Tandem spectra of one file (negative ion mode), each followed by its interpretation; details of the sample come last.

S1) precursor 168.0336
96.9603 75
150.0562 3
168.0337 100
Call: C4H10NO4S-; most likely C4H11NO4S as [M-H]-. No structure assigned.
Fragment ions: m/z 168.0337 C4H10NO4S- precursor; m/z 96.9603 HO4S- (C4H9N lost)

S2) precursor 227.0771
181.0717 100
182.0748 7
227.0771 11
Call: The ion is C7H15O8-.
Fragment ions: m/z 227.0771 C7H15O8- precursor; m/z 181.0717 C6H13O6- (CH2O2 lost)

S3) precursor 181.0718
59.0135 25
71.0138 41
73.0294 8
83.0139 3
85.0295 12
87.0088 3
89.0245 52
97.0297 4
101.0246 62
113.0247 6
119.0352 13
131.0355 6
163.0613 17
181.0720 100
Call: Formula C6H14O6, ion [M-H]-. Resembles Mannitol (OCC(O)C(O)C(O)C(O)CO) but not peak for peak; possibly an isomer. Possibly an in-source product of S2.
Fragment ions: m/z 181.0720 C6H13O6- precursor; m/z 163.0613 C6H11O5- (H2O lost); m/z 131.0355 C5H7O4- (CH6O2 lost); m/z 119.0352 C4H7O4- (C2H6O2 lost); m/z 113.0247 C5H5O3- (CH8O3 lost); m/z 101.0246 C4H5O3- (C2H8O3 lost); m/z 97.0297 C5H5O2- (CH8O4 lost); m/z 89.0245 C3H5O3- (C3H8O3 lost); m/z 87.0088 C3H3O3- (C3H10O3 lost); m/z 85.0295 C4H5O2- (C2H8O4 lost); m/z 83.0139 C4H3O2- (C2H10O4 lost); m/z 73.0294 C3H5O2-; m/z 71.0138 C3H3O2-; m/z 59.0135 C2H3O2-

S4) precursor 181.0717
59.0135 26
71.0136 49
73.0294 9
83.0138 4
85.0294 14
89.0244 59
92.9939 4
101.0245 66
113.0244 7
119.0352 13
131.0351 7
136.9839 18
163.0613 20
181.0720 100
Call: C6H14O6, [M-H]-: Mannitol or an isomer (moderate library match). OCC(O)C(O)C(O)C(O)CO A positional isomer or stereoisomer could give the same spectrum. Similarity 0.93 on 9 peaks. May be an in-source fragment of S2.
Fragment ions: m/z 181.0720 C6H13O6- precursor; m/z 163.0613 C6H11O5- (H2O lost); m/z 119.0352 C4H7O4- (C2H6O2 lost); m/z 113.0244 C5H5O3- (CH8O3 lost); m/z 101.0245 C4H5O3- (C2H8O3 lost); m/z 89.0244 C3H5O3- (C3H8O3 lost); m/z 85.0294 C4H5O2- (C2H8O4 lost); m/z 73.0294 C3H5O2-; m/z 71.0136 C3H3O2-; m/z 59.0135 C2H3O2-

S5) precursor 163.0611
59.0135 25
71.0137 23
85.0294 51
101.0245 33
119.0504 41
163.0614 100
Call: The ion is C6H11O5-.
Fragment ions: m/z 163.0614 C6H11O5- precursor; m/z 101.0245 C4H5O3- (C2H6O2 lost); m/z 85.0294 C4H5O2- (C2H6O3 lost); m/z 71.0137 C3H3O2- (C3H8O3 lost); m/z 59.0135 C2H3O2-

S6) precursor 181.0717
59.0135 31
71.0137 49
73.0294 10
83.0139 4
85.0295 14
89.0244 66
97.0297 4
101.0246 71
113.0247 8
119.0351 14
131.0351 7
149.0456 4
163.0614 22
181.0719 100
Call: Formula C6H14O6, ion [M-H]-. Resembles Mannitol (OCC(O)C(O)C(O)C(O)CO) but not peak for peak; possibly an isomer. Regioisomers cannot be ruled out by MS2. Co-elutes with S2, which gives this ion as a fragment: possibly formed in the source.
Fragment ions: m/z 181.0719 C6H13O6- precursor; m/z 163.0614 C6H11O5- (H2O lost); m/z 149.0456 C5H9O5- (CH4O lost); m/z 131.0351 C5H7O4- (CH6O2 lost); m/z 119.0351 C4H7O4- (C2H6O2 lost); m/z 113.0247 C5H5O3- (CH8O3 lost); m/z 101.0246 C4H5O3- (C2H8O3 lost); m/z 97.0297 C5H5O2- (CH8O4 lost); m/z 89.0244 C3H5O3- (C3H8O3 lost); m/z 85.0295 C4H5O2- (C2H8O4 lost); m/z 83.0139 C4H3O2- (C2H10O4 lost); m/z 73.0294 C3H5O2-; m/z 71.0137 C3H3O2-; m/z 59.0135 C2H3O2-

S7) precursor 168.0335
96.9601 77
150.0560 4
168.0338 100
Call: C4H10NO4S-; most likely C4H11NO4S as [M-H]-. No structure assigned.
Fragment ions: m/z 168.0338 C4H10NO4S- precursor; m/z 96.9601 HO4S- (C4H9N lost)
Candidates for C4H11NO4S [M-H]-, with the chance of each: 0.18 [2-(dimethylamino)ethoxy]sulfonic acid, CN(C)CCOS(=O)(=O)O; 0.07 2-(ethylamino)ethyl hydrogen sulfate, CCNCCOS(=O)(=O)O; 0.03 (2-amino-2-methylpropyl) hydrogen sulfate, CC(C)(N)COS(=O)(=O)O; 0.72 something else

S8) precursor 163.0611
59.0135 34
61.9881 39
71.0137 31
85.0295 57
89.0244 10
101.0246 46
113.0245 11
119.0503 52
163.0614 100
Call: The ion is C6H11O5-.
Fragment ions: m/z 163.0614 C6H11O5- precursor; m/z 113.0245 C5H5O3- (CH6O2 lost); m/z 101.0246 C4H5O3- (C2H6O2 lost); m/z 89.0244 C3H5O3- (C3H6O2 lost); m/z 85.0295 C4H5O2- (C2H6O3 lost); m/z 71.0137 C3H3O2- (C3H8O3 lost); m/z 59.0135 C2H3O2-

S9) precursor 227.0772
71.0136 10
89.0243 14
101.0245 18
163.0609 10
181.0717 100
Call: The ion is C7H15O8-.
Fragment ions: m/z 181.0717 C6H13O6- (CH2O2 lost); m/z 163.0609 C6H11O5- (CH2O2 + H2O lost); m/z 101.0245 C4H5O3-; m/z 89.0243 C3H5O3-; m/z 71.0136 C3H3O2-

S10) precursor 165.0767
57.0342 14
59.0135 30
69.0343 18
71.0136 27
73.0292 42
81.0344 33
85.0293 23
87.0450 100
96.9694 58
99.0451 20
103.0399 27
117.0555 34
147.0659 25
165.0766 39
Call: C6H13O5-; most likely C6H14O5 as [M-H]-. No structure assigned.
Fragment ions: m/z 165.0766 C6H13O5- precursor; m/z 147.0659 C6H11O4- (H2O lost); m/z 117.0555 C5H9O3- (CH4O2 lost); m/z 103.0399 C4H7O3- (C2H6O2 lost); m/z 99.0451 C5H7O2- (CH6O3 lost); m/z 87.0450 C4H7O2- (C2H6O3 lost); m/z 85.0293 C4H5O2- (C2H8O3 lost); m/z 81.0344 C5H5O- (CH8O4 lost); m/z 73.0292 C3H5O2- (C3H8O3 lost); m/z 71.0136 C3H3O2- (C3H10O3 lost); m/z 69.0343 C4H5O- (C2H8O4 lost); m/z 59.0135 C2H3O2-; m/z 57.0342 C3H5O-
Candidates for C6H14O5 [M-H]-, with the chance of each: 0.07 2,3-bis(hydroxymethyl)butane-1,2,4-triol, OCC(CO)C(O)(CO)CO; 0.03 2-(hydroxymethyl)pentane-1,2,4,5-tetrol, OCC(O)CC(O)(CO)CO; 0.90 something else

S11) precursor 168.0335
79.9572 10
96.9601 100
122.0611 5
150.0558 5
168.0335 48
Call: C4H10NO4S-; most likely C4H11NO4S as [M-H]-. No structure assigned.
Fragment ions: m/z 168.0335 C4H10NO4S- precursor; m/z 96.9601 HO4S- (C4H9N lost)

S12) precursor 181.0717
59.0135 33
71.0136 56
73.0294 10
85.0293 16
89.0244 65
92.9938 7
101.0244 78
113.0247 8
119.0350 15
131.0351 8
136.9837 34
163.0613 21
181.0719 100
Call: Formula C6H14O6, ion [M-H]-. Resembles Mannitol (C(O)(C(O)CO)C(O)C(O)CO) but not peak for peak; possibly an isomer. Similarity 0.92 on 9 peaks. Co-elutes with S9, which gives this ion as a fragment: possibly formed in the source.
Fragment ions: m/z 181.0719 C6H13O6- precursor; m/z 163.0613 C6H11O5- (H2O lost); m/z 119.0350 C4H7O4- (C2H6O2 lost); m/z 113.0247 C5H5O3- (CH8O3 lost); m/z 101.0244 C4H5O3- (C2H8O3 lost); m/z 89.0244 C3H5O3- (C3H8O3 lost); m/z 85.0293 C4H5O2- (C2H8O4 lost); m/z 73.0294 C3H5O2-; m/z 71.0136 C3H3O2-; m/z 59.0135 C2H3O2-

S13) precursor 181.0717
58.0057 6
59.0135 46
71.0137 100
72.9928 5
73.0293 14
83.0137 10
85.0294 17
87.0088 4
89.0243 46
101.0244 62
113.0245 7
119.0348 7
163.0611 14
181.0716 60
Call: Tentative: Mannitol (C6H14O6, [M-H]-), OCC(O)C(O)C(O)C(O)CO, or a close isomer. May be an in-source fragment of S9.
Fragment ions: m/z 181.0716 C6H13O6- precursor; m/z 163.0611 C6H11O5- (H2O lost); m/z 119.0348 C4H7O4- (C2H6O2 lost); m/z 113.0245 C5H5O3- (CH8O3 lost); m/z 101.0244 C4H5O3- (C2H8O3 lost); m/z 89.0243 C3H5O3- (C3H8O3 lost); m/z 87.0088 C3H3O3- (C3H10O3 lost); m/z 85.0294 C4H5O2- (C2H8O4 lost); m/z 83.0137 C4H3O2- (C2H10O4 lost); m/z 73.0293 C3H5O2-; m/z 71.0137 C3H3O2-; m/z 59.0135 C2H3O2-

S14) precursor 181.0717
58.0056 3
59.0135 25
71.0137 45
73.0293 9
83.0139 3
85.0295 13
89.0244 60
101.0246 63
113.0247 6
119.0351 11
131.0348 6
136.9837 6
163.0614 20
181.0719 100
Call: Formula C6H14O6, ion [M-H]-. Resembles Mannitol (OCC(O)C(O)C(O)C(O)CO) but not peak for peak; possibly an isomer. No standard was run, so an isomer is possible. Co-elutes with S9, which gives this ion as a fragment: possibly formed in the source.
Fragment ions: m/z 181.0719 C6H13O6- precursor; m/z 163.0614 C6H11O5- (H2O lost); m/z 131.0348 C5H7O4- (CH6O2 lost); m/z 119.0351 C4H7O4- (C2H6O2 lost); m/z 113.0247 C5H5O3- (CH8O3 lost); m/z 101.0246 C4H5O3- (C2H8O3 lost); m/z 89.0244 C3H5O3- (C3H8O3 lost); m/z 85.0295 C4H5O2- (C2H8O4 lost); m/z 83.0139 C4H3O2- (C2H10O4 lost); m/z 73.0293 C3H5O2-; m/z 71.0137 C3H3O2-; m/z 59.0135 C2H3O2-

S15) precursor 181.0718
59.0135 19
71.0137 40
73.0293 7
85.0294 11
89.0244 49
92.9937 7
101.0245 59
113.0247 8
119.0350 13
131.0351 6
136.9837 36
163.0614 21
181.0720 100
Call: Tentative: Mannitol (C6H14O6, [M-H]-), OCC(O)C(O)C(O)C(O)CO, or a close isomer. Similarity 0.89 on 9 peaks. Co-elutes with S9, which gives this ion as a fragment: possibly formed in the source.
Fragment ions: m/z 181.0720 C6H13O6- precursor; m/z 163.0614 C6H11O5- (H2O lost); m/z 119.0350 C4H7O4- (C2H6O2 lost); m/z 113.0247 C5H5O3- (CH8O3 lost); m/z 101.0245 C4H5O3- (C2H8O3 lost); m/z 89.0244 C3H5O3- (C3H8O3 lost); m/z 85.0294 C4H5O2- (C2H8O4 lost); m/z 73.0293 C3H5O2-; m/z 71.0137 C3H3O2-; m/z 59.0135 C2H3O2-

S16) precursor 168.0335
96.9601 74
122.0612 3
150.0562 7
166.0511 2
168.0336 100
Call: C4H10NO4S-; most likely C4H11NO4S as [M-H]-. No structure assigned. Likely class: Organic sulfuric acids and derivatives.
Fragment ions: m/z 168.0336 C4H10NO4S- precursor; m/z 96.9601 HO4S- (C4H9N lost)

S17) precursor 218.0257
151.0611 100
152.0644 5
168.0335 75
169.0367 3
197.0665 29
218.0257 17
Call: Unassigned.

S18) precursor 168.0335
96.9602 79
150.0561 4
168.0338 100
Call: C4H10NO4S-; most likely C4H11NO4S as [M-H]-. No structure assigned.
Fragment ions: m/z 168.0338 C4H10NO4S- precursor; m/z 96.9602 HO4S- (C4H9N lost)

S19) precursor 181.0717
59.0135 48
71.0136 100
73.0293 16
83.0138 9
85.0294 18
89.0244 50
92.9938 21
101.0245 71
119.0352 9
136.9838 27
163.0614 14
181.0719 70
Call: Level 3: C6H14O6 | [M-H]- | Mannitol or isomer | OCC(O)C(O)C(O)C(O)CO. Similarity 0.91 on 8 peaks.
Fragment ions: m/z 181.0719 C6H13O6- precursor; m/z 163.0614 C6H11O5- (H2O lost); m/z 119.0352 C4H7O4- (C2H6O2 lost); m/z 101.0245 C4H5O3- (C2H8O3 lost); m/z 89.0244 C3H5O3- (C3H8O3 lost); m/z 85.0294 C4H5O2- (C2H8O4 lost); m/z 73.0293 C3H5O2-; m/z 71.0136 C3H3O2-; m/z 59.0135 C2H3O2-

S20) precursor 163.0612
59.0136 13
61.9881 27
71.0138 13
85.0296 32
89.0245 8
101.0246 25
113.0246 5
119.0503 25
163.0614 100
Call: The ion is C6H11O5-.
Fragment ions: m/z 163.0614 C6H11O5- precursor; m/z 113.0246 C5H5O3- (CH6O2 lost); m/z 101.0246 C4H5O3- (C2H6O2 lost); m/z 89.0245 C3H5O3- (C3H6O2 lost); m/z 85.0296 C4H5O2- (C2H6O3 lost); m/z 71.0138 C3H3O2- (C3H8O3 lost); m/z 59.0136 C2H3O2-

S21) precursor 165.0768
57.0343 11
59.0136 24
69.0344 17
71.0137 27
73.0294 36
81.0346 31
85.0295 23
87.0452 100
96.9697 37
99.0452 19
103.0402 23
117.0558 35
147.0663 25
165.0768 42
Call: C6H13O5-; most likely C6H14O5 as [M-H]-. No structure assigned.
Fragment ions: m/z 165.0768 C6H13O5- precursor; m/z 147.0663 C6H11O4- (H2O lost); m/z 117.0558 C5H9O3- (CH4O2 lost); m/z 103.0402 C4H7O3- (C2H6O2 lost); m/z 99.0452 C5H7O2- (CH6O3 lost); m/z 87.0452 C4H7O2- (C2H6O3 lost); m/z 85.0295 C4H5O2- (C2H8O3 lost); m/z 81.0346 C5H5O- (CH8O4 lost); m/z 73.0294 C3H5O2- (C3H8O3 lost); m/z 71.0137 C3H3O2- (C3H10O3 lost); m/z 69.0344 C4H5O- (C2H8O4 lost); m/z 59.0136 C2H3O2-; m/z 57.0343 C3H5O-
Candidates for C6H14O5 [M-H]-, with the chance of each: 0.07 2,3-bis(hydroxymethyl)butane-1,2,4-triol, OCC(CO)C(O)(CO)CO; 0.03 2-(hydroxymethyl)pentane-1,2,4,5-tetrol, OCC(O)CC(O)(CO)CO; 0.90 something else

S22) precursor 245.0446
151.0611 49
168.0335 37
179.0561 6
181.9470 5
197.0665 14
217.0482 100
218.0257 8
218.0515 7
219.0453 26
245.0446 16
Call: Unknown.

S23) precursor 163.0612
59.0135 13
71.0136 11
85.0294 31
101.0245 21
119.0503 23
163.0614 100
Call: The ion is C6H11O5-.
Fragment ions: m/z 163.0614 C6H11O5- precursor; m/z 101.0245 C4H5O3- (C2H6O2 lost); m/z 85.0294 C4H5O2- (C2H6O3 lost); m/z 71.0136 C3H3O2- (C3H8O3 lost); m/z 59.0135 C2H3O2-

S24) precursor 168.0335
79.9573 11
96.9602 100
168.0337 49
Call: C4H10NO4S-; most likely C4H11NO4S as [M-H]-. No structure assigned.
Fragment ions: m/z 168.0337 C4H10NO4S- precursor; m/z 96.9602 HO4S- (C4H9N lost)

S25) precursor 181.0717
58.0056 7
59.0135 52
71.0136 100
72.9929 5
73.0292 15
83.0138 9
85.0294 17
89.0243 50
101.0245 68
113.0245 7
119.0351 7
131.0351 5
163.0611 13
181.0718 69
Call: Formula C6H14O6, ion [M-H]-. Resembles Mannitol (OCC(O)C(O)C(O)C(O)CO) but not peak for peak; possibly an isomer.
Fragment ions: m/z 181.0718 C6H13O6- precursor; m/z 163.0611 C6H11O5- (H2O lost); m/z 131.0351 C5H7O4- (CH6O2 lost); m/z 119.0351 C4H7O4- (C2H6O2 lost); m/z 113.0245 C5H5O3- (CH8O3 lost); m/z 101.0245 C4H5O3- (C2H8O3 lost); m/z 89.0243 C3H5O3- (C3H8O3 lost); m/z 85.0294 C4H5O2- (C2H8O4 lost); m/z 83.0138 C4H3O2- (C2H10O4 lost); m/z 73.0292 C3H5O2-; m/z 71.0136 C3H3O2-; m/z 59.0135 C2H3O2-

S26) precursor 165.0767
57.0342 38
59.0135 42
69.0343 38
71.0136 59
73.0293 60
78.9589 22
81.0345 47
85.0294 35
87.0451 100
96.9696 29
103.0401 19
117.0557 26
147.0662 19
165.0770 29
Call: The ion is C6H13O5-.
Fragment ions: m/z 165.0770 C6H13O5- precursor; m/z 147.0662 C6H11O4- (H2O lost); m/z 117.0557 C5H9O3- (CH4O2 lost); m/z 103.0401 C4H7O3- (C2H6O2 lost); m/z 87.0451 C4H7O2- (C2H6O3 lost); m/z 85.0294 C4H5O2- (C2H8O3 lost); m/z 81.0345 C5H5O- (CH8O4 lost); m/z 73.0293 C3H5O2- (C3H8O3 lost); m/z 71.0136 C3H3O2- (C3H10O3 lost); m/z 69.0343 C4H5O- (C2H8O4 lost); m/z 59.0135 C2H3O2-; m/z 57.0342 C3H5O-

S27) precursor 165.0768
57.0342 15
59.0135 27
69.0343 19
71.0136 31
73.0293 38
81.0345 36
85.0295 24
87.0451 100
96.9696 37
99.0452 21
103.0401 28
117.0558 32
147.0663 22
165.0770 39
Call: C6H13O5-; most likely C6H14O5 as [M-H]-. No structure assigned.
Fragment ions: m/z 165.0770 C6H13O5- precursor; m/z 147.0663 C6H11O4- (H2O lost); m/z 117.0558 C5H9O3- (CH4O2 lost); m/z 103.0401 C4H7O3- (C2H6O2 lost); m/z 99.0452 C5H7O2- (CH6O3 lost); m/z 87.0451 C4H7O2- (C2H6O3 lost); m/z 85.0295 C4H5O2- (C2H8O3 lost); m/z 81.0345 C5H5O- (CH8O4 lost); m/z 73.0293 C3H5O2- (C3H8O3 lost); m/z 71.0136 C3H3O2- (C3H10O3 lost); m/z 69.0343 C4H5O- (C2H8O4 lost); m/z 59.0135 C2H3O2-; m/z 57.0342 C3H5O-
Candidates for C6H14O5 [M-H]-, with the chance of each: 0.07 2,3-bis(hydroxymethyl)butane-1,2,4-triol, OCC(CO)C(O)(CO)CO; 0.03 2-(hydroxymethyl)pentane-1,2,4,5-tetrol, OCC(O)CC(O)(CO)CO; 0.90 something else

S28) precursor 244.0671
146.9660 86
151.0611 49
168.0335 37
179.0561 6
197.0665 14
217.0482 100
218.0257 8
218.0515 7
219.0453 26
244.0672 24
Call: Unknown.

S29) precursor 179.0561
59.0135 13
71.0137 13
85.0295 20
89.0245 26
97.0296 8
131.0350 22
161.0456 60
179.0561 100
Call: The ion is C6H11O6-.
Fragment ions: m/z 179.0561 C6H11O6- precursor; m/z 161.0456 C6H9O5- (H2O lost); m/z 131.0350 C5H7O4- (CH4O2 lost); m/z 97.0296 C5H5O2- (CH6O4 lost); m/z 89.0245 C3H5O3- (C3H6O3 lost); m/z 85.0295 C4H5O2- (C2H6O4 lost); m/z 71.0137 C3H3O2-; m/z 59.0135 C2H3O2-

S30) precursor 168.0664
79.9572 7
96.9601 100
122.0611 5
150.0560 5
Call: No confident match or formula.

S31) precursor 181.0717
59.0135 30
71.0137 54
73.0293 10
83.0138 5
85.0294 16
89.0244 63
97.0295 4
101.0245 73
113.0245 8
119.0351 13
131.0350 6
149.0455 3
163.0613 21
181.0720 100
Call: Tentative: Mannitol (C6H14O6, [M-H]-), OCC(O)C(O)C(O)C(O)CO, or a close isomer. Stereochemistry is not determined.
Fragment ions: m/z 181.0720 C6H13O6- precursor; m/z 163.0613 C6H11O5- (H2O lost); m/z 149.0455 C5H9O5- (CH4O lost); m/z 131.0350 C5H7O4- (CH6O2 lost); m/z 119.0351 C4H7O4- (C2H6O2 lost); m/z 113.0245 C5H5O3- (CH8O3 lost); m/z 101.0245 C4H5O3- (C2H8O3 lost); m/z 97.0295 C5H5O2- (CH8O4 lost); m/z 89.0244 C3H5O3- (C3H8O3 lost); m/z 85.0294 C4H5O2- (C2H8O4 lost); m/z 83.0138 C4H3O2- (C2H10O4 lost); m/z 73.0293 C3H5O2-; m/z 71.0137 C3H3O2-; m/z 59.0135 C2H3O2-

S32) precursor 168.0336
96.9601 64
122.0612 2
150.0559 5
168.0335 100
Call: The ion is C4H10NO4S-.
Fragment ions: m/z 168.0335 C4H10NO4S- precursor; m/z 96.9601 HO4S- (C4H9N lost)

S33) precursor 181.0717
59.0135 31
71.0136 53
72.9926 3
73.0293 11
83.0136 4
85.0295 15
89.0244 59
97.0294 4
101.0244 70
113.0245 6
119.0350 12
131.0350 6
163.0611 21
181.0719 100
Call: [M-H]- of C6H14O6. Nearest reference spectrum Mannitol, OC(CO)C(O)C(O)C(O)CO; the fit is partial, so an isomer is as likely. Isomers are not excluded.
Fragment ions: m/z 181.0719 C6H13O6- precursor; m/z 163.0611 C6H11O5- (H2O lost); m/z 131.0350 C5H7O4- (CH6O2 lost); m/z 119.0350 C4H7O4- (C2H6O2 lost); m/z 113.0245 C5H5O3- (CH8O3 lost); m/z 101.0244 C4H5O3- (C2H8O3 lost); m/z 97.0294 C5H5O2- (CH8O4 lost); m/z 89.0244 C3H5O3- (C3H8O3 lost); m/z 85.0295 C4H5O2- (C2H8O4 lost); m/z 83.0136 C4H3O2- (C2H10O4 lost); m/z 73.0293 C3H5O2-; m/z 71.0136 C3H3O2-; m/z 59.0135 C2H3O2-
